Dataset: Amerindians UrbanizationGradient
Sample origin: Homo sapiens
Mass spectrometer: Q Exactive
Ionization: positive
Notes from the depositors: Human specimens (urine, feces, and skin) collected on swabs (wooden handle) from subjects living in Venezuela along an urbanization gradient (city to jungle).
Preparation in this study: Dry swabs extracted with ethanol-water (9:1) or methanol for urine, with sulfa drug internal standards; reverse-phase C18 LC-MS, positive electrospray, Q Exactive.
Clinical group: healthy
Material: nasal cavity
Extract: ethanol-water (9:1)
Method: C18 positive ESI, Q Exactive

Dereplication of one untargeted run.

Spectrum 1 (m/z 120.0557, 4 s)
abundant (>40%): m/z 79.0294 [C4H3N2+ (C2H3N lost)],120.0558 [precursor]
less abundant (10-40%): m/z 68.0499,93.0449 [C5H5N2+ (HCN lost)]
low abundance (<10%): m/z 52.0188 [C3H2N+ (C3H4N2 lost)],66.0343 [C4H4N+ (C2H2N2 lost)],91.0545,93.0701,103.0544,105.0702
-> Ion formula C6H6N3+; adduct and structure open.

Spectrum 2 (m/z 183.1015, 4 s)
abundant (>40%): m/z 95.0493 [C6H7O+ (C4H8O2 lost)],95.0856 [C7H11+ (C3H4O3 lost)],123.0442 [C7H7O2+ (C3H8O lost)],123.0805 [C8H11O+ (C2H4O2 lost)],125.0599 [C7H9O2+ (C3H6O lost)],137.0961 [C9H13O+ (CH2O2 lost)],165.0911 [C10H13O2+ (H2O lost)]
less abundant (10-40%): m/z 99.0443 [C5H7O2+ (C5H8O lost)],155.0705 [C8H11O3+ (C2H4 lost)],183.1017 [precursor]
-> Ion formula C10H15O3+; adduct and structure open.

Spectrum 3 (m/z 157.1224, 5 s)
abundant (>40%): m/z 55.0548 [C4H7+ (C5H10O2 lost)],69.0704 [C5H9+ (C4H8O2 lost)],83.0858 [C6H11+ (C3H6O2 lost)],93.0701 [C7H9+ (C2H8O2 lost)],97.0650 [C6H9O+ (C3H8O lost)],97.1012 [C7H13+ (C2H4O2 lost)]
less abundant (10-40%): m/z 83.0495 [C5H7O+ (C4H10O lost)],111.0806 [C7H11O+ (C2H6O lost)],139.0755,139.1119 [C9H15O+ (H2O lost)]
-> C9H17O2+; most likely C9H16O2 as [M+H]+. No structure assigned.
Candidates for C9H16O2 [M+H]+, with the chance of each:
- Hept-trans-2-en-1-yl acetate, CCCCC=CCOC(C)=O (0.07)
- hex-2-en-1-yl propanoate, CCCC=CCOC(=O)CC (0.06)
- Delta-nonalactone, CCCCC1CCCC(=O)O1 (0.04)
- Allyl hexanoate, C=CCOC(=O)CCCCC (0.03)
- something else (0.80)

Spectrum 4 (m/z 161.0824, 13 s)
abundant (>40%): m/z 93.0449 [C5H5N2+ (C3H4N2 lost)],120.0558 [C6H6N3+ (C2H3N lost)],161.0826 [precursor]
less abundant (10-40%): m/z 68.0499 [C4H6N+ (C4H3N3 lost)],79.0294 [C4H3N2+ (C4H6N2 lost)],95.0605 [C5H7N2+ (C3H2N2 lost)],96.0445,119.0606 [C7H7N2+ (CH2N2 lost)],121.0639 [C6H7N3+•],134.0714 [C7H8N3+ (HCN lost)]
-> Ion formula C8H9N4+; adduct and structure open.

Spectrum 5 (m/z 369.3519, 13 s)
abundant (>40%): m/z 95.0857 [C7H11+],109.1014 [C8H13+],147.1170 [C11H15+],161.1328 [C12H17+],369.3520 [precursor]
less abundant (10-40%): m/z 81.0702 [C6H9+],83.0858 [C6H11+],135.1170 [C10H15+],149.1327 [C11H17+],175.1485 [C13H19+ (C14H26 lost)]
-> Ion formula C27H45+; adduct and structure open.

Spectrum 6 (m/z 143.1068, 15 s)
abundant (>40%): m/z 55.0548 [C4H7+ (C4H8O2 lost)],69.0703 [C5H9+ (C3H6O2 lost)],71.0496 [C4H7O+ (C4H8O lost)],83.0858 [C6H11+ (C2H4O2 lost)],97.1013 [C7H13+ (CH2O2 lost)]
less abundant (10-40%): m/z 83.0494 [C5H7O+ (C3H8O lost)],97.0651 [C6H9O+ (C2H6O lost)],107.0855 [C8H11+ (2 H2O lost)],125.0962,143.1068 [precursor]
-> C8H15O2+; most likely C8H14O2 as [M+H]+. No structure assigned.
Candidates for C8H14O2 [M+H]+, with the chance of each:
- CCCC1CCCC(=O)O1 (0.10)
- something else (0.90)

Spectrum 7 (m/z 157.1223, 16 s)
abundant (>40%): m/z 55.0549 [C4H7+ (C5H10O2 lost)],69.0703 [C5H9+ (C4H8O2 lost)],83.0858 [C6H11+ (C3H6O2 lost)],97.0650 [C6H9O+ (C3H8O lost)]
less abundant (10-40%): m/z 93.0701 [C7H9+ (C2H8O2 lost)],95.0857 [C7H11+ (C2H6O2 lost)],97.1015 [C7H13+ (C2H4O2 lost)],111.0806 [C7H11O+ (C2H6O lost)],139.0756,139.1119 [C9H15O+ (H2O lost)]
-> C9H17O2+; most likely C9H16O2 as [M+H]+. No structure assigned. Likely class: Lactones.
Candidates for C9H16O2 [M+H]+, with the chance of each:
- Hept-trans-2-en-1-yl acetate, CCCCC=CCOC(C)=O (0.07)
- hex-2-en-1-yl propanoate, CCCC=CCOC(=O)CC (0.06)
- Delta-nonalactone, CCCCC1CCCC(=O)O1 (0.04)
- Allyl hexanoate, C=CCOC(=O)CCCCC (0.03)
- something else (0.80)

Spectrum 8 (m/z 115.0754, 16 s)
abundant (>40%): m/z 69.0703 [C5H9+ (CH2O2 lost)]
less abundant (10-40%): m/z 55.0548 [C4H7+ (C2H4O2 lost)],73.0651 [C4H9O+ (C2H2O lost)],97.0649 [C6H9O+ (H2O lost)],115.0755 [precursor]
low abundance (<10%): m/z 59.0498,69.0339 [C4H5O+ (C2H6O lost)],74.0967,79.0546,87.0444 [C4H7O2+ (C2H4 lost)]
-> C6H11O2+; most likely C6H10O2 as [M+H]+. No structure assigned.

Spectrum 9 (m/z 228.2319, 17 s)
abundant (>40%): m/z 228.2324 [precursor]
less abundant (10-40%): m/z 57.0705 [C4H9+ (C10H21NO lost)],69.0703 [C5H9+ (C9H21NO lost)],83.0858 [C6H11+ (C8H19NO lost)]
low abundance (<10%): m/z 71.0858 [C5H11+ (C9H19NO lost)],95.0856 [C7H11+ (C7H19NO lost)],97.1013 [C7H13+ (C7H17NO lost)],107.0854 [C8H11+ (C6H19NO lost)],109.1013 [C8H13+ (C6H17NO lost)],123.0804
-> Ion formula C14H30NO+; adduct and structure open.

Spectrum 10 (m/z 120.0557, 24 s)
abundant (>40%): m/z 79.0294 [C4H3N2+ (C2H3N lost)],120.0558 [precursor]
less abundant (10-40%): m/z 93.0449 [C5H5N2+ (HCN lost)]
low abundance (<10%): m/z 52.0187 [C3H2N+ (C3H4N2 lost)],66.0342 [C4H4N+ (C2H2N2 lost)],68.0499,80.0327,91.0544,93.0701,105.0698
-> Ion formula C6H6N3+; adduct and structure open.

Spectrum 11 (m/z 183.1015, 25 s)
abundant (>40%): m/z 95.0493 [C6H7O+ (C4H8O2 lost)],95.0856 [C7H11+ (C3H4O3 lost)],123.0443 [C7H7O2+ (C3H8O lost)],123.0805 [C8H11O+ (C2H4O2 lost)],125.0598 [C7H9O2+ (C3H6O lost)],137.0961 [C9H13O+ (CH2O2 lost)],165.0914 [C10H13O2+ (H2O lost)]
less abundant (10-40%): m/z 81.0703 [C6H9+ (C4H6O3 lost)],97.0648 [C6H9O+ (C4H6O2 lost)],99.0442 [C5H7O2+ (C5H8O lost)]
-> Ion formula C10H15O3+; adduct and structure open.

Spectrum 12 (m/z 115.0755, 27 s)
abundant (>40%): m/z 69.0703 [C5H9+ (CH2O2 lost)]
less abundant (10-40%): m/z 55.0548 [C4H7+ (C2H4O2 lost)],73.0651 [C4H9O+ (C2H2O lost)],97.0649 [C6H9O+ (H2O lost)],115.0753 [precursor]
low abundance (<10%): m/z 55.0185,69.0340 [C4H5O+ (C2H6O lost)],74.0969,79.0546 [C6H7+ (2 H2O lost)],87.0440 [C4H7O2+ (C2H4 lost)]
-> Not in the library, but it fragments like Mevalolactone (CC1(O)CCOC(=O)C1) offset by -15.9949 = -O. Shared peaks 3, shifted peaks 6. Likely C6H10O2, observed as [M+H]+. Probably one oxygen fewer (a deoxy form); the site is not known.

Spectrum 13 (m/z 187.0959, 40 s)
abundant (>40%): m/z 81.0701 [C6H9+ (C3H6O4 lost)],99.0806 [C6H11O+ (C3H4O3 lost)],109.0649 [C7H9O+ (C2H6O3 lost)],123.0806 [C8H11O+ (CH2O2 + H2O lost)],127.0755 [C7H11O2+ (C2H4O2 lost)],141.0911 [C8H13O2+ (CH2O2 lost)]
less abundant (10-40%): m/z 95.0857 [C7H11+ (C2H4O4 lost)],151.0756 [C9H11O2+ (2 H2O lost)],169.0861 [C9H13O3+ (H2O lost)],187.0945 [precursor]
-> C9H15O4+; most likely C9H14O4 as [M+H]+. No structure assigned.

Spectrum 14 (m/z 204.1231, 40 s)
abundant (>40%): m/z 81.0701 [C6H9+ (C3H9NO4 lost)],109.0650 [C7H9O+ (C2H9NO3 lost)],141.0911 [C8H13O2+ (CH5NO2 lost)],169.0861 [C9H13O3+ (H2O + NH3 lost)]
less abundant (10-40%): m/z 95.0857 [C7H11+ (C2H7NO4 lost)],99.0806 [C6H11O+ (C3H7NO3 lost)],123.0806 [C8H11O+ (CH7NO3 lost)],127.0754 [C7H11O2+ (C2H7NO2 lost)],151.0758 [C9H11O2+ (2 H2O + NH3 lost)],187.0968 [C9H15O4+ (NH3 lost)]
-> C9H18NO4+; most likely C9H14O4 as [M+NH4]+. No structure assigned.

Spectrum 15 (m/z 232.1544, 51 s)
abundant (>40%): m/z 84.9599,85.0285 [C4H5O2+ (C7H17NO2 lost)],97.0650 [C6H9O+ (C5H13NO3 lost)],99.0442 [C5H7O2+ (C6H15NO2 lost)],137.0598 [C8H9O2+ (C3H13NO2 lost)],186.9915,197.0814,215.0914
less abundant (10-40%): m/z 69.0703 [C5H9+ (C6H13NO4 lost)],95.0493 [C6H7O+ (C5H15NO3 lost)]
-> Ion formula C11H22NO4+; adduct and structure open.

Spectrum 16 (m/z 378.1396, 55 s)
abundant (>40%): m/z 140.0470 [C7H8O3+•],155.0704 [C8H11O3+],199.0603 [C9H11O5+ (C6H13NO5 lost)]
less abundant (10-40%): m/z 85.0286 [C4H5O2+],123.0443 [C7H7O2+]
low abundance (<10%): m/z 95.0493 [C6H7O+],180.0868 [C6H14NO5+ (C9H10O5 lost)],181.0493 [C9H9O4+ (C6H15NO6 lost)],181.0854 [C10H13O3+ (C5H11NO7 lost)],199.0977 [C10H15O4+ (C5H9NO6 lost)]
-> Glucosyringic acid, COc1cc(C(=O)O)cc(OC)c1OC1OC(CO)C(O)C(O)C1O or a close isomer (C15H20O10, [M+NH4]+). Likely class: Tannins.
Candidates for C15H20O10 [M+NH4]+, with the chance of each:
- Glucosyringic acid, COc1cc(C(=O)O)cc(OC)c1OC1OC(CO)C(O)C(O)C1O (0.40)
- Benzoic acid + 1O, 2MeO, O-Hex, COc1cc(C(=O)OC2OC(CO)C(O)C(O)C2O)cc(OC)c1O (0.12)
- something else (0.48)

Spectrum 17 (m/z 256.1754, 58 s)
abundant (>40%): m/z 89.0598 [C4H9O2+ (piece *CCOCCO)],133.0860 [C6H13O3+ (piece *CCOCCOCCO)],239.1491 [C10H23O6+ (NH3 lost)]
low abundance (<10%): m/z 90.0631,107.0704,134.0893,151.0965 [C6H15O4+ (piece *OCCOCCOCCO)],177.1123 [C8H17O4+ (piece *CCOCCOCCOCCO)],195.1228,240.1525
-> [M+NH4]+ of C10H22O6: pentaethylene glycol, OCCOCCOCCOCCOCCO. Likely class: Organooxygen compounds.
Candidates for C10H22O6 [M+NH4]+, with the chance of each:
- pentaethylene glycol, OCCOCCOCCOCCOCCO (0.91)
- something else (0.09)

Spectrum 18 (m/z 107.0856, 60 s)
abundant (>40%): m/z 79.0545 [C6H7+ (C2H4 lost)],91.0544 [C7H7+ (CH4 lost)],107.0857 [precursor]
less abundant (10-40%): m/z 105.0700
low abundance (<10%): m/z 56.9653,65.0390 [C5H5+ (C3H6 lost)],67.0547 [C5H7+ (C3H4 lost)],80.0579,92.0625,95.0492
-> Ion formula C8H11+; adduct and structure open.

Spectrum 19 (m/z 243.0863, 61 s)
abundant (>40%): m/z 140.0469 [C7H8O3+•],155.0705 [C8H11O3+ (C3H4O3 lost)],181.0497 [C9H9O4+ (C2H6O2 lost)]
less abundant (10-40%): m/z 137.0600 [C8H9O2+ (C3H6O4 lost)],165.0549 [C9H9O3+ (C2H6O3 lost)],193.0498 [C10H9O4+ (CH6O2 lost)],195.0654 [C10H11O4+ (CH4O2 lost)],207.0655 [C11H11O4+ (2 H2O lost)],215.0595,225.0762 [C11H13O5+ (H2O lost)]
-> C11H15O6+; most likely C11H14O6 as [M+H]+. No structure assigned. Likely class: Organooxygen compounds.
Candidates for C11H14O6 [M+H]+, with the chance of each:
- 2,3-dihydroxy-1-(4-hydroxy-3,5-dimethoxyphenyl)propan-1-one, COc1cc(C(=O)C(O)CO)cc(OC)c1O (0.48)
- methyl 2-hydroxy-2-(4-hydroxy-3,5-dimethoxyphenyl)acetate, COC(=O)C(O)c1cc(OC)c(O)c(OC)c1 (0.04)
- something else (0.48)

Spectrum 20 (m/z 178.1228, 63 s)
abundant (>40%): m/z 119.0493 [C8H7O+ (C3H9N lost)],178.1228 [precursor]
less abundant (10-40%): m/z 58.0657 [C3H8N+ (C8H8O lost)],91.0543 [C7H7+ (C4H9NO lost)]
low abundance (<10%): m/z 59.0734,81.0701 [C6H9+ (C5H7NO lost)],97.0650,99.0805 [C6H11O+ (C5H5N lost)],142.0946,147.0439
-> Ion formula C11H16NO+; adduct and structure open.
Candidates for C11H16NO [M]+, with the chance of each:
- (3-formylphenyl)methyl-trimethylazanium, C[N+](C)(C)Cc1cccc(C=O)c1 (0.30)
- (2-formylphenyl)methyl-trimethylazanium, C[N+](C)(C)Cc1ccccc1C=O (0.27)
- trimethyl(phenacyl)azanium, C[N+](C)(C)CC(=O)c1ccccc1 (0.16)
- (4-formylphenyl)methyl-trimethylazanium, C[N+](C)(C)Cc1ccc(C=O)cc1 (0.04)
- something else (0.23)

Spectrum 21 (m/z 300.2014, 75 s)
abundant (>40%): m/z 89.0598 [C4H9O2+ (piece *CCOCCO)],133.0860 [C6H13O3+ (piece *CCOCCOCCO)]
less abundant (10-40%): m/z 177.1123,283.1749 [C12H27O7+ (NH3 lost)]
low abundance (<10%): m/z 87.0441 [C4H7O2+],107.0703,195.1237,239.1491,281.1365,284.1784
-> [M+NH4]+ of C12H26O7: Hexaethylene glycol, OCCOCCOCCOCCOCCOCCO.
Candidates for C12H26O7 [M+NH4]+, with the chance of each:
- Hexaethylene glycol, OCCOCCOCCOCCOCCOCCO (0.95)
- something else (0.05)

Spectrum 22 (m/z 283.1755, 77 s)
abundant (>40%): m/z 89.0599 [C4H9O2+ (piece *CCOCCO)],133.0861 [C6H13O3+ (piece *CCOCCOCCO)]
low abundance (<10%): m/z 87.0443 [C4H7O2+ (C8H20O5 lost)],99.0442,107.0704,177.1124 [C8H17O4+ (piece *CCOCCOCCOCCO)],215.0589,223.0942,239.1491 [C10H23O6+ (C2H4O lost)],265.1414
-> [M+H]+ of Hexaethylene glycol (C12H26O7); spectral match. C(O)COCCOCCOCCOCCOCCO Possibly an in-source product of 21.

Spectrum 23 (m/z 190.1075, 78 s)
abundant (>40%): m/z 137.0599 [C8H9O2+ (2 H2O + NH3 lost)],173.0812 [C8H13O4+ (NH3 lost)]
less abundant (10-40%): m/z 81.0702 [C6H9+ (C2H7NO4 lost)],109.0650 [C7H9O+ (CH7NO3 lost)],127.0754 [C7H11O2+ (CH5NO2 lost)],155.0704 [C8H11O3+ (H2O + NH3 lost)],167.9773
low abundance (<10%): m/z 111.0442 [C6H7O2+ (C2H9NO2 lost)],139.9824,168.0362
-> Ion formula C8H16NO4+; adduct and structure open.

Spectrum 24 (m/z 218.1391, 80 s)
abundant (>40%): m/z 183.1018 [C10H15O3+ (H2O + NH3 lost)]
less abundant (10-40%): m/z 99.0442 [C5H7O2+ (C5H13NO2 lost)],155.1068 [C9H15O2+ (CH5NO2 lost)],165.0913 [C10H13O2+ (2 H2O + NH3 lost)]
low abundance (<10%): m/z 123.0806 [C8H11O+ (C2H9NO3 lost)],125.0599 [C7H9O2+ (C3H11NO2 lost)],127.0754 [C7H11O2+ (C3H9NO2 lost)],137.0964 [C9H13O+ (CH7NO3 lost)],141.0913 [C8H13O2+ (C2H7NO2 lost)],184.1054
-> C10H20NO4+; most likely C10H16O4 as [M+NH4]+. No structure assigned.
Candidates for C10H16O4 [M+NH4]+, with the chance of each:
- 6,9-dioxo-decanoic acid, CC(=O)CCC(=O)CCCCC(=O)O (0.18)
- something else (0.82)

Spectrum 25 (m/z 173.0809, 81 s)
abundant (>40%): m/z 81.0702 [C6H9+ (C2H4O4 lost)],109.0650 [C7H9O+ (CH2O2 + H2O lost)],137.0600 [C8H9O2+ (2 H2O lost)],150.0145
less abundant (10-40%): m/z 111.0443 [C6H7O2+ (C2H6O2 lost)],122.0194,127.0756 [C7H11O2+ (CH2O2 lost)],138.0258,155.0706 [C8H11O3+ (H2O lost)],155.1068
-> Ion formula C8H13O4+; adduct and structure open.

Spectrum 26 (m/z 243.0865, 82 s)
abundant (>40%): m/z 140.0469 [C7H8O3+•],155.0705 [C8H11O3+ (C3H4O3 lost)],181.0498 [C9H9O4+ (C2H6O2 lost)]
less abundant (10-40%): m/z 95.0493 [C6H7O+ (C5H8O5 lost)],123.0443 [C7H7O2+ (C4H8O4 lost)],137.0598 [C8H9O2+ (C3H6O4 lost)],165.0549 [C9H9O3+ (C2H6O3 lost)],193.0498 [C10H9O4+ (CH6O2 lost)],207.0655 [C11H11O4+ (2 H2O lost)],225.0762 [C11H13O5+ (H2O lost)]
-> C11H15O6+; most likely C11H14O6 as [M+H]+. No structure assigned.
Candidates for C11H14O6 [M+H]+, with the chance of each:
- 2,3-dihydroxy-1-(4-hydroxy-3,5-dimethoxyphenyl)propan-1-one, COc1cc(C(=O)C(O)CO)cc(OC)c1O (0.48)
- methyl 2-hydroxy-2-(4-hydroxy-3,5-dimethoxyphenyl)acetate, COC(=O)C(O)c1cc(OC)c(O)c(OC)c1 (0.04)
- something else (0.48)

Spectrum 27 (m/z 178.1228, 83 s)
abundant (>40%): m/z 119.0493 [C8H7O+ (C3H9N lost)],178.1229 [precursor]
less abundant (10-40%): m/z 58.0657 [C3H8N+ (C8H8O lost)],91.0544 [C7H7+ (C4H9NO lost)]
low abundance (<10%): m/z 59.0735,73.0652,120.0529,142.0945,147.0443,161.0598
-> Ion formula C11H16NO+; adduct and structure open. Likely class: Benzene and substituted derivatives.
Candidates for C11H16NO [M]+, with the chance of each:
- (3-formylphenyl)methyl-trimethylazanium, C[N+](C)(C)Cc1cccc(C=O)c1 (0.31)
- (2-formylphenyl)methyl-trimethylazanium, C[N+](C)(C)Cc1ccccc1C=O (0.27)
- trimethyl(phenacyl)azanium, C[N+](C)(C)CC(=O)c1ccccc1 (0.16)
- (4-formylphenyl)methyl-trimethylazanium, C[N+](C)(C)Cc1ccc(C=O)cc1 (0.04)
- something else (0.22)

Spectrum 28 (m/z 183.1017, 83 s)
abundant (>40%): m/z 99.0442 [C5H7O2+ (C5H8O lost)],123.0805 [C8H11O+ (C2H4O2 lost)],125.0598 [C7H9O2+ (C3H6O lost)],133.0285,137.0962 [C9H13O+ (CH2O2 lost)],165.0913 [C10H13O2+ (H2O lost)],183.1017 [precursor]
less abundant (10-40%): m/z 95.0856 [C7H11+ (C3H4O3 lost)],97.0649 [C6H9O+ (C4H6O2 lost)],113.9638
-> Ion formula C10H15O3+; adduct and structure open.

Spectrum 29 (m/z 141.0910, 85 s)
abundant (>40%): m/z 81.0702 [C6H9+ (C2H4O2 lost)],85.0286 [C4H5O2+ (C4H8 lost)],95.0857 [C7H11+ (CH2O2 lost)],97.0650 [C6H9O+ (C2H4O lost)],123.0806 [C8H11O+ (H2O lost)]
less abundant (10-40%): m/z 55.0184 [C3H3O+ (C5H10O lost)],67.0547 [C5H7+ (C3H6O2 lost)],113.9638,141.0911 [precursor]
low abundance (<10%): m/z 95.0493 [C6H7O+ (C2H6O lost)]
-> Ion formula C8H13O2+; adduct and structure open.

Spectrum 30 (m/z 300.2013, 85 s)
abundant (>40%): m/z 89.0599 [C4H9O2+ (piece *CCOCCO)],133.0861 [C6H13O3+ (piece *CCOCCOCCO)]
less abundant (10-40%): m/z 177.1123,283.1750 [C12H27O7+ (NH3 lost)]
low abundance (<10%): m/z 87.0443,90.0630,107.0704,195.1230,239.1490,284.1784
-> [M+NH4]+ of C12H26O7: Hexaethylene glycol, OCCOCCOCCOCCOCCOCCO. Likely class: Organooxygen compounds.
Candidates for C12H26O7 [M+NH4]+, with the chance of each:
- Hexaethylene glycol, OCCOCCOCCOCCOCCOCCO (0.95)
- something else (0.05)
